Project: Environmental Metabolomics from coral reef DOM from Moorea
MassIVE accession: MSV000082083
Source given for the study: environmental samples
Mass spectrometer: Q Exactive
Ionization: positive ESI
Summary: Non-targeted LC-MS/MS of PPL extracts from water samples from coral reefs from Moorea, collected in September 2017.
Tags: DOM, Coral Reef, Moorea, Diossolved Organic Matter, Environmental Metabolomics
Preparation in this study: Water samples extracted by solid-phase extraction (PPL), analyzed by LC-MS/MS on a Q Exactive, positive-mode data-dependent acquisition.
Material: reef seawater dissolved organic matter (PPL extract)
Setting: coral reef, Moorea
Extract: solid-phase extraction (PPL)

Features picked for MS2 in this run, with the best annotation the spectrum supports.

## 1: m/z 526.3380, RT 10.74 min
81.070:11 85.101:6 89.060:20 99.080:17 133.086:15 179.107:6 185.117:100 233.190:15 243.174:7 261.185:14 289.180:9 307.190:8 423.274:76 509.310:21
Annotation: Likely formula C28H44O8 ([M+NH4]+, ion C28H48NO8+).
Assigned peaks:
  81.070 C6H9+
  85.101 C6H13+
  99.080 C6H11O+
  179.107 C11H15O2+
  185.117 C10H17O3+
  233.190 C16H25O+
  243.174 C17H23O+
  261.185 C17H25O2+
  289.180 C18H25O3+
  307.190 C18H27O4+
  423.274 C24H39O6+
  509.310 C28H45O8+

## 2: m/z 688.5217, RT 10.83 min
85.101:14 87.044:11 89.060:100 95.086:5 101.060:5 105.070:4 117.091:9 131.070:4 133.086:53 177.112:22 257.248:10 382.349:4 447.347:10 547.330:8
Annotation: Likely formula C34H70O12 ([M+NH4]+, ion C34H74NO12+). Class: Organooxygen compounds.
Assigned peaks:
  85.101 C6H13+
  87.044 C4H7O2+
  89.060 C4H9O2+
  95.086 C7H11+
  101.060 C5H9O2+
  105.070 C8H9+
  117.091 C6H13O2+
  133.086 C6H13O3+
  177.112 C8H17O4+
  257.248 C16H33O2+
Candidates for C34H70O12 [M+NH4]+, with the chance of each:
  CCCCCCCCCCCCOCCOCCOCCOCCOCCOCCOCCOCCOCCOCCOCCO: 50%
  something else: 50%

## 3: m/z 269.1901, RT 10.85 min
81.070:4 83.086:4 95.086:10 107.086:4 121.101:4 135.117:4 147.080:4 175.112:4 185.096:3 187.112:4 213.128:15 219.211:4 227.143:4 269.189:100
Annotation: Composition C19H25O+; not identified further.
Assigned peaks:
  81.070 C6H9+
  83.086 C6H11+
  95.086 C7H11+
  107.086 C8H11+
  121.101 C9H13+
  135.117 C10H15+
  147.080 C10H11O+
  175.112 C12H15O+
  185.096 C13H13O+
  187.112 C13H15O+
  213.128 C15H17O+
  227.143 C16H19O+
  269.189 C19H25O+ precursor

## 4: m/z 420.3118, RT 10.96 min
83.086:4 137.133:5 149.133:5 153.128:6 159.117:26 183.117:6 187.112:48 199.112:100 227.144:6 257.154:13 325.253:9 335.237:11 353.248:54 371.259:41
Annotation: Composition C25H42NO4+; not identified further.
Assigned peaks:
  83.086 C6H11+
  137.133 C10H17+
  149.133 C11H17+
  153.128 C10H17O+
  159.117 C12H15+
  183.117 C14H15+
  187.112 C13H15O+
  199.112 C14H15O+
  227.144 C16H19O+
  325.253 C23H33O+
  335.237 C24H31O+
  353.248 C24H33O2+
  371.259 C24H35O3+

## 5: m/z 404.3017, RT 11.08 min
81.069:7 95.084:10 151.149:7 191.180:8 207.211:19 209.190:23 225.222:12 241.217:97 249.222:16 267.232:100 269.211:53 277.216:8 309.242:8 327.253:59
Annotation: Likely formula C21H38O6 ([M+NH4]+, ion C21H42NO6+).
Assigned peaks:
  151.149 C11H19+
  191.180 C14H23+
  207.211 C15H27+
  209.190 C14H25O+
  225.222 C15H29O+
  241.217 C15H29O2+
  267.232 C17H31O2+
  269.211 C16H29O3+
  277.216 C18H29O2+
  309.242 C19H33O3+
  327.253 C19H35O4+

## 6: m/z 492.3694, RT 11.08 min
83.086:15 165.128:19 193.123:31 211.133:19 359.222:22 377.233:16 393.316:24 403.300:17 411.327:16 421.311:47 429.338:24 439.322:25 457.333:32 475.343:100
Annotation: Likely formula C29H46O5 ([M+NH4]+, ion C29H50NO5+).
Assigned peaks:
  83.086 C6H11+
  165.128 C11H17O+
  193.123 C12H17O2+
  211.133 C12H19O3+
  377.233 C22H33O5+
  393.316 C28H41O+
  403.300 C29H39O+
  411.327 C28H43O2+
  421.311 C29H41O2+
  429.338 C28H45O3+
  439.322 C29H43O3+
  457.333 C29H45O4+
  475.343 C29H47O5+

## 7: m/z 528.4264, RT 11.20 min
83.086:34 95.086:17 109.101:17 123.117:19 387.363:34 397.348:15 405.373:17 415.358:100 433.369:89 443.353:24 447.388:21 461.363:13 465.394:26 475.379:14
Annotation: Likely formula C30H54O6 ([M+NH4]+, ion C30H58NO6+). Class: Fatty Acyls.
Assigned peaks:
  83.086 C6H11+
  95.086 C7H11+
  109.101 C8H13+
  123.117 C9H15+
  387.363 C27H47O+
  397.348 C28H45O+
  405.373 C27H49O2+
  415.358 C28H47O2+
  433.369 C28H49O3+
  443.353 C29H47O3+
  461.363 C29H49O4+
  465.394 C29H53O4+
  475.379 C30H51O4+

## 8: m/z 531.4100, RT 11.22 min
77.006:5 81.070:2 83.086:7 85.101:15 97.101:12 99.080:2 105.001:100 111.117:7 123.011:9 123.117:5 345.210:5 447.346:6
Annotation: C30H58O5S, [M+H]+: CCCCCCCCCCCCOC(=O)CCSCCC(=O)OCCCCCCC(O)CCCCC or an isomer (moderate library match). Branching and double-bond position are not determined by this spectrum.
Assigned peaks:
  77.006 C2H5OS+
  83.086 C6H11+
  85.101 C6H13+
  97.101 C7H13+
  105.001 C3H5O2S+
  111.117 C8H15+
  123.011 C3H7O3S+
  345.210 C18H33O4S+

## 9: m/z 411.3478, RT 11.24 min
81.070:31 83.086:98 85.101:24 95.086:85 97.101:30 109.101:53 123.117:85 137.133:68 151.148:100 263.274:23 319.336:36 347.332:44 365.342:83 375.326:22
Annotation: Composition C25H47O4+; not identified further.
Assigned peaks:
  81.070 C6H9+
  83.086 C6H11+
  85.101 C6H13+
  95.086 C7H11+
  97.101 C7H13+
  109.101 C8H13+
  123.117 C9H15+
  137.133 C10H17+
  151.148 C11H19+
  263.274 C19H35+
  319.336 C23H43+
  347.332 C24H43O+
  365.342 C24H45O2+
  375.326 C25H43O2+

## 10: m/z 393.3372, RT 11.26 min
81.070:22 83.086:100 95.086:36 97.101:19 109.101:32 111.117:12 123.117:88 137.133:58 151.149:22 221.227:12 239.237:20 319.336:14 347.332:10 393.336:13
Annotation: Composition C25H45O3+; not identified further.
Assigned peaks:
  81.070 C6H9+
  83.086 C6H11+
  95.086 C7H11+
  97.101 C7H13+
  109.101 C8H13+
  111.117 C8H15+
  123.117 C9H15+
  137.133 C10H17+
  151.149 C11H19+
  221.227 C16H29+
  239.237 C16H31O+
  319.336 C23H43+
  347.332 C24H43O+
  393.336 C25H45O3+ precursor

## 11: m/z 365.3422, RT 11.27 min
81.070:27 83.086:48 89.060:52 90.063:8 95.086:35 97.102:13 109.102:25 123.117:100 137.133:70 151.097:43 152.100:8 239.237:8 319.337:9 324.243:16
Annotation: Composition C24H45O2+; not identified further. Possibly an in-source product of 9.
Assigned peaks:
  81.070 C6H9+
  83.086 C6H11+
  95.086 C7H11+
  97.102 C7H13+
  109.102 C8H13+
  123.117 C9H15+
  137.133 C10H17+
  239.237 C16H31O+
  319.337 C23H43+

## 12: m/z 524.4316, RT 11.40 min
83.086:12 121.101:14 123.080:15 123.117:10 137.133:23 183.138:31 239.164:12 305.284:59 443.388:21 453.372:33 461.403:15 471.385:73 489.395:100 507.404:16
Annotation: Likely formula C31H54O5 ([M+NH4]+, ion C31H58NO5+).
Assigned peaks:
  83.086 C6H11+
  121.101 C9H13+
  123.080 C8H11O+
  123.117 C9H15+
  137.133 C10H17+
  183.138 C11H19O2+
  239.164 C14H23O3+
  305.284 C21H37O+
  443.388 C30H51O2+
  453.372 C31H49O2+
  471.385 C31H51O3+
  489.395 C31H53O4+
  507.404 C31H55O5+

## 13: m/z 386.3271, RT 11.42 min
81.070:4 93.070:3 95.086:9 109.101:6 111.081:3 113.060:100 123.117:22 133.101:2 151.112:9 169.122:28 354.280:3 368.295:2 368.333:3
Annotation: Best ion formula, uncertain: C22H44NO4+.
Assigned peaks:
  81.070 C6H9+
  95.086 C7H11+
  109.101 C8H13+
  113.060 C6H9O2+
  123.117 C9H15+
  151.112 C10H15O+
  169.122 C10H17O2+

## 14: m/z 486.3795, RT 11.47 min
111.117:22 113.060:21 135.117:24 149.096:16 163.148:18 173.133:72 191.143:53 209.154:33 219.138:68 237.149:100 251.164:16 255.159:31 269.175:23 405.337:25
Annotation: Likely formula C27H48O6 ([M+NH4]+, ion C27H52NO6+).
Assigned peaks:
  111.117 C8H15+
  113.060 C6H9O2+
  135.117 C10H15+
  149.096 C10H13O+
  163.148 C12H19+
  173.133 C13H17+
  191.143 C13H19O+
  209.154 C13H21O2+
  219.138 C14H19O2+
  237.149 C14H21O3+
  251.164 C15H23O3+
  255.159 C14H23O4+
  269.175 C15H25O4+
  405.337 C26H45O3+

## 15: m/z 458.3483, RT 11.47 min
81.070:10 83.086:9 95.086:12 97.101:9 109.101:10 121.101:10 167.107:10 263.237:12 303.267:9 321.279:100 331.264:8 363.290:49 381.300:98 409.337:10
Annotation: Likely formula C25H44O6 ([M+NH4]+, ion C25H48NO6+).
Assigned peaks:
  81.070 C6H9+
  83.086 C6H11+
  95.086 C7H11+
  97.101 C7H13+
  109.101 C8H13+
  121.101 C9H13+
  167.107 C10H15O2+
  263.237 C18H31O+
  321.279 C21H37O2+
  331.264 C22H35O2+
  363.290 C23H39O3+
  381.300 C23H41O4+

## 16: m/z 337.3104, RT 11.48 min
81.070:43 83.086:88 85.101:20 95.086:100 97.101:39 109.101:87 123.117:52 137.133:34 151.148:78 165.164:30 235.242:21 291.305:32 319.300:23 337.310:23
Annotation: Composition C22H41O2+; not identified further.
Assigned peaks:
  81.070 C6H9+
  83.086 C6H11+
  85.101 C6H13+
  95.086 C7H11+
  97.101 C7H13+
  109.101 C8H13+
  123.117 C9H15+
  137.133 C10H17+
  151.148 C11H19+
  165.164 C12H21+
  235.242 C17H31+
  291.305 C21H39+
  319.300 C22H39O+
  337.310 C22H41O2+ precursor

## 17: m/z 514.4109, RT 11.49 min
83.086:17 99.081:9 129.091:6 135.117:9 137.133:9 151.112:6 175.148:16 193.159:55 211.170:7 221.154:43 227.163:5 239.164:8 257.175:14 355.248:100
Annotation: Likely formula C29H52O6 ([M+NH4]+, ion C29H56NO6+).
Assigned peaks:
  83.086 C6H11+
  99.081 C6H11O+
  129.091 C7H13O2+
  135.117 C10H15+
  137.133 C10H17+
  151.112 C10H15O+
  175.148 C13H19+
  193.159 C13H21O+
  211.170 C13H23O2+
  221.154 C14H21O2+
  227.163 C13H23O3+
  239.164 C14H23O3+
  257.175 C14H25O4+
  355.248 C20H35O5+

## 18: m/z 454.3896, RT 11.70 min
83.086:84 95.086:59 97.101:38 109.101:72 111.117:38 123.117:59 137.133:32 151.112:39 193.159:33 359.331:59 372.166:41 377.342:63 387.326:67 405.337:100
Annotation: Likely formula C27H48O4 ([M+NH4]+, ion C27H52NO4+).
Assigned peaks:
  83.086 C6H11+
  95.086 C7H11+
  97.101 C7H13+
  109.101 C8H13+
  111.117 C8H15+
  123.117 C9H15+
  137.133 C10H17+
  151.112 C10H15O+
  193.159 C13H21O+
  359.331 C25H43O+
  377.342 C25H45O2+
  387.326 C26H43O2+
  405.337 C26H45O3+

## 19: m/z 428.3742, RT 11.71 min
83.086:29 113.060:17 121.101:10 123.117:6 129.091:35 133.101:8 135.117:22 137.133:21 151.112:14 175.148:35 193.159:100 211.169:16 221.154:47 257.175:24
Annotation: Composition C25H50NO4+; not identified further.
Assigned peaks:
  83.086 C6H11+
  113.060 C6H9O2+
  121.101 C9H13+
  123.117 C9H15+
  129.091 C7H13O2+
  133.101 C10H13+
  135.117 C10H15+
  137.133 C10H17+
  151.112 C10H15O+
  175.148 C13H19+
  193.159 C13H21O+
  211.169 C13H23O2+
  221.154 C14H21O2+
  257.175 C14H25O4+

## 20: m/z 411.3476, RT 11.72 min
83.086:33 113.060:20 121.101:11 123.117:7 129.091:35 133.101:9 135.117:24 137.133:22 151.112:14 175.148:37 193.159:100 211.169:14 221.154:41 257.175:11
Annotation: Likely formula C25H46O4 ([M+H]+, ion C25H47O4+).
Assigned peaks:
  83.086 C6H11+
  113.060 C6H9O2+
  121.101 C9H13+
  123.117 C9H15+
  129.091 C7H13O2+
  133.101 C10H13+
  135.117 C10H15+
  137.133 C10H17+
  151.112 C10H15O+
  175.148 C13H19+
  193.159 C13H21O+
  211.169 C13H23O2+
  221.154 C14H21O2+
  257.175 C14H25O4+

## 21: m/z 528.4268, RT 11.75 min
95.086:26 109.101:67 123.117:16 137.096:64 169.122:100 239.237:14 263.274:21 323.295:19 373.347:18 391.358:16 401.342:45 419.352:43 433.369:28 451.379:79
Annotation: Likely formula C30H54O6 ([M+NH4]+, ion C30H58NO6+).
Assigned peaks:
  95.086 C7H11+
  109.101 C8H13+
  123.117 C9H15+
  137.096 C9H13O+
  169.122 C10H17O2+
  239.237 C16H31O+
  263.274 C19H35+
  323.295 C21H39O2+
  391.358 C26H47O2+
  401.342 C27H45O2+
  419.352 C27H47O3+
  433.369 C28H49O3+
  451.379 C28H51O4+

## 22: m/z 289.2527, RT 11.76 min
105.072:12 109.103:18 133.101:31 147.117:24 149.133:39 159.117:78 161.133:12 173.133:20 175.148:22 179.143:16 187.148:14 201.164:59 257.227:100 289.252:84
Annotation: Composition C20H33O+; not identified further.
Assigned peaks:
  133.101 C10H13+
  147.117 C11H15+
  149.133 C11H17+
  159.117 C12H15+
  161.133 C12H17+
  173.133 C13H17+
  175.148 C13H19+
  179.143 C12H19O+
  187.148 C14H19+
  201.164 C15H21+
  257.227 C19H29+
  289.252 C20H33O+ precursor

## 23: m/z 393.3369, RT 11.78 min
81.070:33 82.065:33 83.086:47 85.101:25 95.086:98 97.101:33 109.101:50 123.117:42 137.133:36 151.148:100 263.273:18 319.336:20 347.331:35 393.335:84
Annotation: Composition C25H45O3+; not identified further.
Assigned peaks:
  81.070 C6H9+
  83.086 C6H11+
  85.101 C6H13+
  95.086 C7H11+
  97.101 C7H13+
  109.101 C8H13+
  123.117 C9H15+
  137.133 C10H17+
  151.148 C11H19+
  263.273 C19H35+
  319.336 C23H43+
  347.331 C24H43O+
  393.335 C25H45O3+ precursor

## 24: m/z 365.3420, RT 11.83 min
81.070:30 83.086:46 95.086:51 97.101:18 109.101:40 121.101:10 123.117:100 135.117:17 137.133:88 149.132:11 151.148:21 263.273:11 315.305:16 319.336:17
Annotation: Composition C24H45O2+; not identified further.
Assigned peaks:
  81.070 C6H9+
  83.086 C6H11+
  95.086 C7H11+
  97.101 C7H13+
  109.101 C8H13+
  121.101 C9H13+
  123.117 C9H15+
  135.117 C10H15+
  137.133 C10H17+
  149.132 C11H17+
  151.148 C11H19+
  263.273 C19H35+
  315.305 C23H39+
  319.336 C23H43+

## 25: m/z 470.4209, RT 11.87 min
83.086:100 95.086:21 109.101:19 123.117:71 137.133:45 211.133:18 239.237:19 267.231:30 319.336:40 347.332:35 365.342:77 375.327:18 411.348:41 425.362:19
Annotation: Composition C28H56NO4+; not identified further. Class: Fatty Acyls.
Assigned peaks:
  83.086 C6H11+
  95.086 C7H11+
  109.101 C8H13+
  123.117 C9H15+
  137.133 C10H17+
  211.133 C12H19O3+
  239.237 C16H31O+
  267.231 C17H31O2+
  319.336 C23H43+
  365.342 C24H45O2+
  375.327 C25H43O2+
  411.348 C25H47O4+
  425.362 C26H49O4+

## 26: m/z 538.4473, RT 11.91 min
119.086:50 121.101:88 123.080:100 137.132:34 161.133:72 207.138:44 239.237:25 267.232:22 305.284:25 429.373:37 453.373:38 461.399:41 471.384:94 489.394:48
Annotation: Likely formula C32H56O5 ([M+NH4]+, ion C32H60NO5+).
Assigned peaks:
  119.086 C9H11+
  121.101 C9H13+
  123.080 C8H11O+
  137.132 C10H17+
  161.133 C12H17+
  207.138 C13H19O2+
  239.237 C16H31O+
  267.232 C17H31O2+
  305.284 C21H37O+
  429.373 C29H49O2+
  453.373 C31H49O2+
  461.399 C30H53O3+
  471.384 C31H51O3+
  489.394 C31H53O4+

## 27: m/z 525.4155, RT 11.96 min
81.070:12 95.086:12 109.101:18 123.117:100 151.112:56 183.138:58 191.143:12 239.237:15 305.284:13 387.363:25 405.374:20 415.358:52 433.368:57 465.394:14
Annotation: Likely formula C31H56O6 ([M+H]+, ion C31H57O6+). Class: Fatty Acyls.
Assigned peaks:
  81.070 C6H9+
  95.086 C7H11+
  109.101 C8H13+
  123.117 C9H15+
  151.112 C10H15O+
  183.138 C11H19O2+
  191.143 C13H19O+
  239.237 C16H31O+
  305.284 C21H37O+
  387.363 C27H47O+
  405.374 C27H49O2+
  415.358 C28H47O2+
  433.368 C28H49O3+
  465.394 C29H53O4+

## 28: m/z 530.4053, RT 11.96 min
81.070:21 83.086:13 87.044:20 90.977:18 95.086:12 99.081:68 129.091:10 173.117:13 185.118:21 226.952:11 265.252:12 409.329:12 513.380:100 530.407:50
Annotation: Likely formula C29H52O7 ([M+NH4]+, ion C29H56NO7+).
Assigned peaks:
  81.070 C6H9+
  83.086 C6H11+
  87.044 C4H7O2+
  95.086 C7H11+
  99.081 C6H11O+
  129.091 C7H13O2+
  173.117 C9H17O3+
  185.118 C10H17O3+
  265.252 C18H33O+
  513.380 C29H53O7+
  530.407 C29H56NO7+ precursor

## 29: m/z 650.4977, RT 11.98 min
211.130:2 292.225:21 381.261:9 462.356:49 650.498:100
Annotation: Likely formula C36H69NO7 ([M+Na]+, ion C36H69NNaO7+). Class: Fatty Acyls.
Assigned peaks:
  292.225 C16H31NNaO2+
  381.261 C20H38NaO5+
  462.356 C26H49NNaO4+
  650.498 C36H69NNaO7+ precursor

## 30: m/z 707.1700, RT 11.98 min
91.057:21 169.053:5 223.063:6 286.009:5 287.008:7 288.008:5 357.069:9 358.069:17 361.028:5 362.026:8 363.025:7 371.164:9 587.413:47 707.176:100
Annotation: No annotation.

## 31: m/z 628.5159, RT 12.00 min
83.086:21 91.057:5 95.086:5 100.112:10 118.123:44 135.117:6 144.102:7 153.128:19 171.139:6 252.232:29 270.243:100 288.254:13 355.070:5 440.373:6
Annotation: Likely formula C36H69NO7 ([M+H]+, ion C36H70NO7+).
Assigned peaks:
  83.086 C6H11+
  95.086 C7H11+
  100.112 C6H14N+
  118.123 C6H16NO+
  135.117 C10H15+
  144.102 C7H14NO2+
  153.128 C10H17O+
  171.139 C10H19O2+
  252.232 C16H30NO+
  270.243 C16H32NO2+
  288.254 C16H34NO3+
  440.373 C26H50NO4+
Candidates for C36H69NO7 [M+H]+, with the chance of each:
  CCCCCCCC(O)CC(=O)OC(CCCCCCC)CC(=O)OC(CCCCCCC)CC(=O)NC(CO)CC(C)C (in silico): 16%
  something else: 84%

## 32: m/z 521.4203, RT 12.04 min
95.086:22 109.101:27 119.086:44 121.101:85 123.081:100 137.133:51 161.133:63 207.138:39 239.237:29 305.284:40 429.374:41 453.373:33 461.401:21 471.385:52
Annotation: Likely formula C32H56O5 ([M+H]+, ion C32H57O5+).
Assigned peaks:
  95.086 C7H11+
  109.101 C8H13+
  119.086 C9H11+
  121.101 C9H13+
  123.081 C8H11O+
  137.133 C10H17+
  161.133 C12H17+
  207.138 C13H19O2+
  239.237 C16H31O+
  305.284 C21H37O+
  429.374 C29H49O2+
  453.373 C31H49O2+
  461.401 C30H53O3+
  471.385 C31H51O3+

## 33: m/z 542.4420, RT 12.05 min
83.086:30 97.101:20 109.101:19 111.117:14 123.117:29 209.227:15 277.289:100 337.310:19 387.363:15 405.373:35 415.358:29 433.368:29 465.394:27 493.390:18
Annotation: Likely formula C31H56O6 ([M+NH4]+, ion C31H60NO6+). Class: Fatty Acyls.
Assigned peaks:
  83.086 C6H11+
  97.101 C7H13+
  109.101 C8H13+
  111.117 C8H15+
  123.117 C9H15+
  209.227 C15H29+
  277.289 C20H37+
  337.310 C22H41O2+
  405.373 C27H49O2+
  415.358 C28H47O2+
  433.368 C28H49O3+
  465.394 C29H53O4+
  493.390 C30H53O5+
